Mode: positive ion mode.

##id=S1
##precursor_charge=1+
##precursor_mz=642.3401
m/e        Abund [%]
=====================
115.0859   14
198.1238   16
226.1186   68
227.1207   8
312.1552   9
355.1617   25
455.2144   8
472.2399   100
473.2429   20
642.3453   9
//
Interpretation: Likely formula C28H47N7O10 ([M+H]+, ion C28H48N7O10+). Likely class: Polypeptides. RT = 4.5 min.
Possible structures for C28H47N7O10 [M+H]+ (probability): CCC(C)C(NC(=O)CN)C(=O)N1CCCC1C(=O)NC(CCC(N)=O)C(=O)NC(CCC(=O)O)C(=O)NC(C(=O)O)C(C)C (in silico) (0.10); none of these (0.90)
Annotated peaks: 642.3453 C28H48N7O10+ precursor; 198.1238 C9H16N3O2+; 115.0859 C5H11N2O+

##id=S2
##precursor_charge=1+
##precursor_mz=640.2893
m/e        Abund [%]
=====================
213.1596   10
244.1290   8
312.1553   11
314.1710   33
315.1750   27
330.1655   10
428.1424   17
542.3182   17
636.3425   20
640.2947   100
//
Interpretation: The ion is C30H43N5NaO9+. Another ion of the same compound would help confirm this. RT = 4.6 min

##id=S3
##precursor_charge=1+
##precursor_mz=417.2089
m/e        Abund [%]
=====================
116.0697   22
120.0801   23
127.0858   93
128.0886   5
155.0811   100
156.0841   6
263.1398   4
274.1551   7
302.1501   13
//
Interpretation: Likely formula C21H28N4O5 ([M+H]+, ion C21H29N4O5+). Likely class: Polypeptides. RT = 4.6 min.
Possible structures for C21H28N4O5 [M+H]+ (probability): NCC(=O)N1CCCC1C(=O)NC(Cc1ccccc1)C(=O)N1CCCC1C(=O)O (in silico) (0.21); none of these (0.79)
Annotated peaks: 302.1501 C16H20N3O3+; 155.0811 C7H11N2O2+; 127.0858 C6H11N2O+; 116.0697 C5H10NO2+

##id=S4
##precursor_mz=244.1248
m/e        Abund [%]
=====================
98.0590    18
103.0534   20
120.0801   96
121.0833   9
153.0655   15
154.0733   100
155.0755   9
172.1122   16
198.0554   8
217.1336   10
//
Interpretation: Unknown. RT = 4.7 min

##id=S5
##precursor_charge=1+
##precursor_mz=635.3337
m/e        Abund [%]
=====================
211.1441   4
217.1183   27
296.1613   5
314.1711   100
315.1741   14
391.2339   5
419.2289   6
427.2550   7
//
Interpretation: Likely formula C30H46N6O9 ([M+H]+, ion C30H47N6O9+). RT = 4.7 min.
Possible structures for C30H46N6O9 [M+H]+ (probability): CC(C)CC(NC(=O)C1CCCN1C(=O)C1CCC(=O)N1)C(=O)N1CCCC1C(=O)N1CCCC1C(=O)NC(C(=O)O)C(C)O (in silico) (0.13); CCC(C)C(NC(=O)C1CCCN1C(=O)C1CCC(=O)N1)C(=O)N1CCCC1C(=O)N1CCCC1C(=O)NC(C(=O)O)C(C)O (in silico) (0.03); none of these (0.84)
Annotated peaks: 211.1441 C11H19N2O2+

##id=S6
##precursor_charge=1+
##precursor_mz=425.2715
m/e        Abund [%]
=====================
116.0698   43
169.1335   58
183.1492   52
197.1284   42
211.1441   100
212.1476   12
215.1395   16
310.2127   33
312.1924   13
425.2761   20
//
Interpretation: Likely formula C21H36N4O5 ([M+H]+, ion C21H37N4O5+). RT = 4.7 min.
Possible structures for C21H36N4O5 [M+H]+ (probability): CC(C)CC(N)C(=O)N1CCCC1C(=O)NC(C(=O)N1CCCC1C(=O)O)C(C)C (in silico) (0.14); CCC(C)C(N)C(=O)N1CCCC1C(=O)NC(C(=O)N1CCCC1C(=O)O)C(C)C (in silico) (0.04); none of these (0.82)
Annotated peaks: 425.2761 C21H37N4O5+ precursor; 310.2127 C16H28N3O3+; 211.1441 C11H19N2O2+; 197.1284 C10H17N2O2+; 183.1492 C10H19N2O+; 169.1335 C9H17N2O+; 116.0698 C5H10NO2+

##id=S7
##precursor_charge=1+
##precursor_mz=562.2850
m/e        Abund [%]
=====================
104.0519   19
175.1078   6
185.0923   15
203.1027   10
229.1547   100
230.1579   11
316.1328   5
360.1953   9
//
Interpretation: Likely formula C24H43N5O8S ([M+H]+, ion C24H44N5O8S+). RT = 4.8 min.
Annotated peaks: 316.1328 C13H22N3O4S+; 203.1027 C8H15N2O4+; 185.0923 C8H13N2O3+; 175.1078 C7H15N2O3+; 104.0519 C4H10NS+

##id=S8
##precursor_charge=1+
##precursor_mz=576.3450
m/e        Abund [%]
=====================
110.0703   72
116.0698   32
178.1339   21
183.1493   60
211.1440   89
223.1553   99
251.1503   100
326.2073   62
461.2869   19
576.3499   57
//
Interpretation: Likely formula C28H45N7O6 ([M+H]+, ion C28H46N7O6+). RT = 4.8 min.
Possible structures for C28H45N7O6 [M+H]+ (probability): CC(C)CC(NC(=O)C1CCCN1C(=O)C(CC(C)C)NC(=O)C(N)Cc1cnc[nH]1)C(=O)N1CCCC1C(=O)O (0.13); CCC(C)C(NC(=O)C1CCCN1C(=O)C(NC(=O)C(N)Cc1cnc[nH]1)C(C)CC)C(=O)N1CCCC1C(=O)O (in silico) (0.04); CCC(C)C(NC(=O)C(N)Cc1cnc[nH]1)C(=O)N1CCCC1C(=O)NC(CC(C)C)C(=O)N1CCCC1C(=O)O (in silico) (0.03); none of these (0.80)
Annotated peaks: 576.3499 C28H46N7O6+ precursor; 211.1440 C11H19N2O2+; 183.1493 C10H19N2O+; 178.1339 C10H16N3+; 116.0698 C5H10NO2+; 110.0703 C5H8N3+

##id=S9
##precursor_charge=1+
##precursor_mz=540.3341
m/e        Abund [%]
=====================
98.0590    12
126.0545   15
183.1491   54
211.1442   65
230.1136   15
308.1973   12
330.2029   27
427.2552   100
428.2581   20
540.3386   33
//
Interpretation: Likely formula C26H45N5O7 ([M+H]+, ion C26H46N5O7+). RT = 4.8 min.
Possible structures for C26H45N5O7 [M+H]+ (probability): CCC(C)C(N)C(=O)N1CCCC1C(=O)N1CCCC1C(=O)NC(CC(C)C)C(=O)NC(C(=O)O)C(C)O (0.46); CCC(C)C(N)C(=O)N1CCCC1C(=O)N1CCCC1C(=O)NC(C(=O)NC(C(=O)O)C(C)O)C(C)CC (in silico) (0.04); CC(C)CC(N)C(=O)N1CCCC1C(=O)N1CCCC1C(=O)NC(CC(C)C)C(=O)NC(C(=O)O)C(C)O (in silico) (0.03); none of these (0.47)
Annotated peaks: 540.3386 C26H46N5O7+ precursor; 308.1973 C16H26N3O3+; 211.1442 C11H19N2O2+; 183.1491 C10H19N2O+; 126.0545 C6H8NO2+; 98.0590 C5H8NO+

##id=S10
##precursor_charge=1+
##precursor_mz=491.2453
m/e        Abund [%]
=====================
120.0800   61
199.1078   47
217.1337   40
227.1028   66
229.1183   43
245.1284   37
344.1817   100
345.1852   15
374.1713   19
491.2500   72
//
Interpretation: Likely formula C24H34N4O7 ([M+H]+, ion C24H35N4O7+). Likely class: Polypeptides. RT = 4.9 min.
Possible structures for C24H34N4O7 [M+H]+ (probability): CC(C)C(NC(=O)C(CCC(=O)O)NC(=O)C1CCCN1C(=O)C(N)Cc1ccccc1)C(=O)O (in silico) (0.23); none of these (0.77)
Annotated peaks: 491.2500 C24H35N4O7+ precursor; 374.1713 C19H24N3O5+; 217.1337 C13H17N2O+; 199.1078 C9H15N2O3+

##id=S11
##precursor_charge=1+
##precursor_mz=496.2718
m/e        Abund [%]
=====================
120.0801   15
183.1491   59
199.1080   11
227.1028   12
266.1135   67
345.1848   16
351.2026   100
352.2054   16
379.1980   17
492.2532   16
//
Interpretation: Likely formula C23H37N5O7 ([M+H]+, ion C23H38N5O7+). RT = 4.9 min.
Possible structures for C23H37N5O7 [M+H]+ (probability): CCC(C)C(NC(=O)C1CCCN1C(=O)CNC(=O)C1CCC(=O)N1)C(=O)NC(C(=O)O)C(C)C (in silico) (0.15); CC(C)CC(NC(=O)C1CCCN1C(=O)CNC(=O)C1CCC(=O)N1)C(=O)NC(C(=O)O)C(C)C (in silico) (0.04); none of these (0.81)
Annotated peaks: 345.1848 C17H29O7+; 199.1080 C9H15N2O3+; 183.1491 C10H19N2O+

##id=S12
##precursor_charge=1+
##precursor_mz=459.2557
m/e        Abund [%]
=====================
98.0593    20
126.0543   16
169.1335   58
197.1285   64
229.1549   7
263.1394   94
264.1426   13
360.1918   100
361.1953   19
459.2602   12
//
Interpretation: Likely formula C24H34N4O5 ([M+H]+, ion C24H35N4O5+). RT = 4.9 min.
Possible structures for C24H34N4O5 [M+H]+ (probability): CC(C)C(N)C(=O)N1CCCC1C(=O)N1CCCC1C(=O)NC(Cc1ccccc1)C(=O)O (in silico) (0.23); none of these (0.77)
Annotated peaks: 459.2602 C24H35N4O5+ precursor; 360.1918 C19H26N3O4+ (loss of C5H9NO); 197.1285 C10H17N2O2+; 169.1335 C9H17N2O+; 126.0543 C6H8NO2+; 98.0593 C5H8NO+

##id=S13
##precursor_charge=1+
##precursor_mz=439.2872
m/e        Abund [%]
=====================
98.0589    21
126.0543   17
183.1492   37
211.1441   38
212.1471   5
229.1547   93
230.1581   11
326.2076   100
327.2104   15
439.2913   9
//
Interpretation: Likely formula C22H38N4O5 ([M+H]+, ion C22H39N4O5+). Likely class: Polypeptides. RT = 4.9 min.
Possible structures for C22H38N4O5 [M+H]+ (probability): CC(C)CC(N)C(=O)N1CCCC1C(=O)N1CCCC1C(=O)NC(CC(C)C)C(=O)O (0.13); CCC(C)C(N)C(=O)N1CCCC1C(=O)N1CCCC1C(=O)NC(CC(C)C)C(=O)O (in silico) (0.06); CCC(C)C(N)C(=O)N1CCCC1C(=O)N1CCCC1C(=O)NC(C(=O)O)C(C)CC (in silico) (0.05); CCC(C)C(NC(=O)C1CCCN1C(=O)C1CCCN1C(=O)C(N)CC(C)C)C(=O)O (in silico) (0.04); none of these (0.72)
Annotated peaks: 439.2913 C22H39N4O5+ precursor; 211.1441 C11H19N2O2+; 183.1492 C10H19N2O+; 126.0543 C6H8NO2+; 98.0589 C5H8NO+

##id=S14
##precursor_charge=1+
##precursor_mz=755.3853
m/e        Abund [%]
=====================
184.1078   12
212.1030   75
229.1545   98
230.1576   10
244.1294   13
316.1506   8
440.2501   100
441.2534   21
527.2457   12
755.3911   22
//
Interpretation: Likely formula C33H54N8O12 ([M+H]+, ion C33H55N8O12+). RT = 5.0 min.
Annotated peaks: 755.3911 C33H55N8O12+ precursor; 229.1545 C11H21N2O3+; 212.1030 C9H14N3O3+; 184.1078 C8H14N3O2+

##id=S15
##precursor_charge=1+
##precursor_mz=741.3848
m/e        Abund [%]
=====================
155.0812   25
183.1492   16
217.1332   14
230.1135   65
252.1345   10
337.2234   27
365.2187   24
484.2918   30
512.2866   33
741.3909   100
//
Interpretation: Likely formula C36H52N8O9 ([M+H]+, ion C36H53N8O9+). RT = 5.1 min.
Possible structures for C36H52N8O9 [M+H]+ (probability): CCC(C)C(NC(=O)C1CCCN1C(=O)CNC(=O)C1CCCN1C(=O)C(N)Cc1ccccc1)C(=O)N1CCCC1C(=O)NC(CC(N)=O)C(=O)O (0.48); none of these (0.52)
Annotated peaks: 741.3909 C36H53N8O9+ precursor; 217.1332 C13H17N2O+; 183.1492 C10H19N2O+; 155.0812 C7H11N2O2+

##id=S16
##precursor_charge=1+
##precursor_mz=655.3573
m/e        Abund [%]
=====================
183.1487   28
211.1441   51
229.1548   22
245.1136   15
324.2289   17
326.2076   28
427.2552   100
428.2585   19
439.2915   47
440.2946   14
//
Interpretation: Likely formula C30H50N6O10 ([M+H]+, ion C30H51N6O10+). RT = 5.1 min.
Annotated peaks: 211.1441 C11H19N2O2+; 183.1487 C10H19N2O+

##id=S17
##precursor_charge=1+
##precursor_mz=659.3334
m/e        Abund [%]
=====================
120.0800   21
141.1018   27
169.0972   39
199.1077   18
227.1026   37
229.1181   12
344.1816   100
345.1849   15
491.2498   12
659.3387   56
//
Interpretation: Likely formula C32H46N6O9 ([M+H]+, ion C32H47N6O9+). RT = 5.2 min.
Possible structures for C32H46N6O9 [M+H]+ (probability): CC(N)C(=O)N1CCCC1C(=O)NC(Cc1ccccc1)C(=O)N1CCCC1C(=O)NC(CCC(=O)O)C(=O)NC(C(=O)O)C(C)C (in silico) (0.23); none of these (0.77)
Annotated peaks: 659.3387 C32H47N6O9+ precursor; 199.1077 C9H15N2O3+; 169.0972 C8H13N2O2+; 141.1018 C7H13N2O+

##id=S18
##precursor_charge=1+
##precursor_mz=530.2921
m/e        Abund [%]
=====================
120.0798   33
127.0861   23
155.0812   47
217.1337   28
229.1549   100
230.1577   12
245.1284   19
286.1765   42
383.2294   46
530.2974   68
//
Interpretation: Likely formula C27H39N5O6 ([M+H]+, ion C27H40N5O6+). RT = 5.3 min.
Possible structures for C27H39N5O6 [M+H]+ (probability): CCC(C)C(NC(=O)C1CCCN1C(=O)CNC(=O)C1CCCN1C(=O)C(N)Cc1ccccc1)C(=O)O (0.30); CC(C)CC(NC(=O)C1CCCN1C(=O)CNC(=O)C1CCCN1C(=O)C(N)Cc1ccccc1)C(=O)O (in silico) (0.07); none of these (0.63)
Annotated peaks: 530.2974 C27H40N5O6+ precursor; 217.1337 C13H17N2O+; 155.0812 C7H11N2O2+; 127.0861 C6H11N2O+

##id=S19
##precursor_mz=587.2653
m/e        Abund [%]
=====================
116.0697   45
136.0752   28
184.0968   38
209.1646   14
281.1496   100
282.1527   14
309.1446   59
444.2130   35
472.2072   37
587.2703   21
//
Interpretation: Unassigned. RT = 5.9 min

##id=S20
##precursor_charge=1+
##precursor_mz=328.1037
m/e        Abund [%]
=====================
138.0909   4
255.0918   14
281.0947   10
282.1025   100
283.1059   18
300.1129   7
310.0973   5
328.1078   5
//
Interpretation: Likely formula C20H13N3O2 ([M+H]+, ion C20H14N3O2+). RT = 6.0 min.
Possible structures for C20H13N3O2 [M+H]+ (probability): 1-(1H-indol-3-yl)-9H-pyrido[3,4-b]indole-3-carboxylic acid, O=C(O)c1cc2c([nH]c3ccccc32)c(-c2c[nH]c3ccccc23)n1 (0.45); Bisindolylmaleimide, O=C1N=C(O)C(c2c[nH]c3ccccc23)=C1c1c[nH]c2ccccc12 (0.07); 5,8-diphenylpyrido[3,4-d]pyridazine-7-carboxylic acid, O=C(O)c1nc(-c2ccccc2)c2cnncc2c1-c1ccccc1 (0.05); O=C1NC(O)c2c1c1c3ccccc3[nH]c1c1[nH]c3ccccc3c21 (0.03); none of these (0.40)
Annotated peaks: 328.1078 C20H14N3O2+ precursor; 310.0973 C20H12N3O+ (loss of H2O); 300.1129 C19H14N3O+ (loss of CO); 282.1025 C19H12N3+ (loss of CH2O2); 255.0918 C18H11N2+ (loss of C2H3NO2)

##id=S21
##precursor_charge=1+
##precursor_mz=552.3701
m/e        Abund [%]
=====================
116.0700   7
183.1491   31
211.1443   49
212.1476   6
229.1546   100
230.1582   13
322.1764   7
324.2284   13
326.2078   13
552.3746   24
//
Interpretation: Likely formula C28H49N5O6 ([M+H]+, ion C28H50N5O6+). RT = 6.1 min.
Possible structures for C28H49N5O6 [M+H]+ (probability): CC(C)CC(N)C(=O)N1CCCC1C(=O)NC(CC(C)C)C(=O)N1CCCC1C(=O)NC(CC(C)C)C(=O)O (0.33); CCC(C)C(N)C(=O)N1CCCC1C(=O)NC(C(=O)N1CCCC1C(=O)NC(C(=O)O)C(C)CC)C(C)CC (in silico) (0.10); none of these (0.57)
Annotated peaks: 552.3746 C28H50N5O6+ precursor; 326.2078 C16H28N3O4+; 324.2284 C17H30N3O3+; 322.1764 C16H24N3O4+; 229.1546 C11H21N2O3+; 211.1443 C11H19N2O2+; 183.1491 C10H19N2O+; 116.0700 C5H10NO2+

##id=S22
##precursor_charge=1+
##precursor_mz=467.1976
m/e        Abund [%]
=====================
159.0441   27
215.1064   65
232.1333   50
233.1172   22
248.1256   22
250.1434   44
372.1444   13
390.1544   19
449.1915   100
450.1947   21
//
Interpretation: Likely formula C22H30N2O9 ([M+H]+, ion C22H31N2O9+). RT = 6.6 min.
Annotated peaks: 449.1915 C22H29N2O8+ (loss of H2O); 390.1544 C20H24NO7+ (loss of C2H7NO2); 372.1444 C20H22NO6+ (loss of C2H9NO3); 250.1434 C14H20NO3+; 248.1256 C14H18NO3+; 233.1172 C14H17O3+; 232.1333 C14H18NO2+; 215.1064 C14H15O2+; 159.0441 C10H7O2+

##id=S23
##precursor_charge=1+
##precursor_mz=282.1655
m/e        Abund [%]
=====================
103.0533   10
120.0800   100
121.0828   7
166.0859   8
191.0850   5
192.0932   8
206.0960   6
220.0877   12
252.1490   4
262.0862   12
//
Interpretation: Likely formula C13H25NO4 ([M+Na]+, ion C13H25NNaO4+). Likely class: Carboxylic acids and derivatives. Another ion of the same compound would help confirm this. RT = 7.1 min.
Annotated peaks: 103.0533 C8H7+

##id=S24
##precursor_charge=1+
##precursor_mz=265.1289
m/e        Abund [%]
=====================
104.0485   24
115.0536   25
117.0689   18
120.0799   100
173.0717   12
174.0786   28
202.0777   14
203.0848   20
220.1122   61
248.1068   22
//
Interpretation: Likely formula C17H16N2O ([M+H]+, ion C17H17N2O+). RT = 7.7 min.
Annotated peaks: 248.1068 C17H14NO+ (loss of NH3); 220.1122 C16H14N+ (loss of CH3NO); 203.0848 C16H11+ (loss of CH6N2O); 173.0717 C10H9N2O+ (loss of C7H8); 117.0689 C9H9+; 115.0536 C9H7+; 104.0485 C7H6N+

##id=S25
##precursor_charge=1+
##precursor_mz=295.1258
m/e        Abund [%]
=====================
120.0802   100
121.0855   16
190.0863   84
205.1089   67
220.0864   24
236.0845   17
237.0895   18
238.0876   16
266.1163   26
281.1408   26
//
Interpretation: Likely formula C14H18N2O5 ([M+H]+, ion C14H19N2O5+). RT = 8.8 min.
Annotated peaks: 190.0863 C11H12NO2+

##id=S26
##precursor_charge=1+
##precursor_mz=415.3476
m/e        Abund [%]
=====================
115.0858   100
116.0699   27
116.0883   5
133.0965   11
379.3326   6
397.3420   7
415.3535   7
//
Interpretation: Likely formula C23H46N2O4 ([M+H]+, ion C23H47N2O4+). Likely class: Carboxylic acids and derivatives. RT = 9.9 min.
Possible structures for C23H46N2O4 [M+H]+ (probability): 3-hydroxyoctadecanoyl ornithine, CCCCCCCCCCCCCCCC(O)CC(=O)NC(CCCN)C(=O)O (0.20); none of these (0.80)
Annotated peaks: 415.3535 C23H47N2O4+ precursor; 397.3420 C23H45N2O3+ (loss of H2O); 379.3326 C23H43N2O2+ (loss of 2 H2O); 133.0965 C5H13N2O2+; 116.0699 C5H10NO2+; 115.0858 C5H11N2O+

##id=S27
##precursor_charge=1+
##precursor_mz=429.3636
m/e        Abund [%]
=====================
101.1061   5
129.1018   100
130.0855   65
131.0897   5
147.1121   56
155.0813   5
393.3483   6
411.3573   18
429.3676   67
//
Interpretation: Likely formula C24H48N2O4 ([M+H]+, ion C24H49N2O4+). RT = 10.0 min.
Possible structures for C24H48N2O4 [M+H]+ (probability): 6-amino-2-(12-hydroxyoctadecanoylamino)hexanoic acid, CCCCCCC(O)CCCCCCCCCCC(=O)NC(CCCCN)C(=O)O (0.18); CCCCCCCCCCCCCCCC(O)CC(=O)NC(CCCCN)C(=O)O (in silico) (0.16); none of these (0.66)
Annotated peaks: 429.3676 C24H49N2O4+ precursor; 411.3573 C24H47N2O3+ (loss of H2O); 393.3483 C24H45N2O2+ (loss of 2 H2O); 155.0813 C7H11N2O2+; 147.1121 C6H15N2O2+; 130.0855 C6H12NO2+; 129.1018 C6H13N2O+; 101.1061 C5H13N2+

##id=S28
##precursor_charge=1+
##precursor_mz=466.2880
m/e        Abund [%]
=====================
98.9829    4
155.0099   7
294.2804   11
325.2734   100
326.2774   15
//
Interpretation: Level 3: LPE 17:1 | C22H44NO7P | [M+H]+. RT = 10.4 min.
Annotated peaks: 325.2734 C20H37O3+; 294.2804 C19H36NO+; 155.0099 C3H8O5P+; 98.9829 H4O4P+

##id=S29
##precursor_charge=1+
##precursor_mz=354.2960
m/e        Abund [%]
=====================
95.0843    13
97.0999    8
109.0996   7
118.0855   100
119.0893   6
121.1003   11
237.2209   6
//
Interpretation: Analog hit: FA 18:1 amide of valine | [M+H]+ | delta -28.0313 | -C2H4. (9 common, 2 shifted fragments) Ion C21H40NO3+, neutral C21H39NO3. Suggests C2H4 fewer (chain two carbons shorter). The formula is firmer than the structure. RT = 12.2 min.
Annotated peaks: 237.2209 C16H29O+; 121.1003 C9H13+; 118.0855 C5H12NO2+; 109.0996 C8H13+; 97.0999 C7H13+; 95.0843 C7H11+

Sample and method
Source: Photorhabdus or Xenorhabdus
MS platform: impact
Preparation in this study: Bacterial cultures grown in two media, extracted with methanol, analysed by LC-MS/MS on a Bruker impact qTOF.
Extract: methanol
Material: bacterial culture extract
Method: Bruker impact qTOF LC-MS/MS
Dataset: PhotoXeno Thai screen
Tags: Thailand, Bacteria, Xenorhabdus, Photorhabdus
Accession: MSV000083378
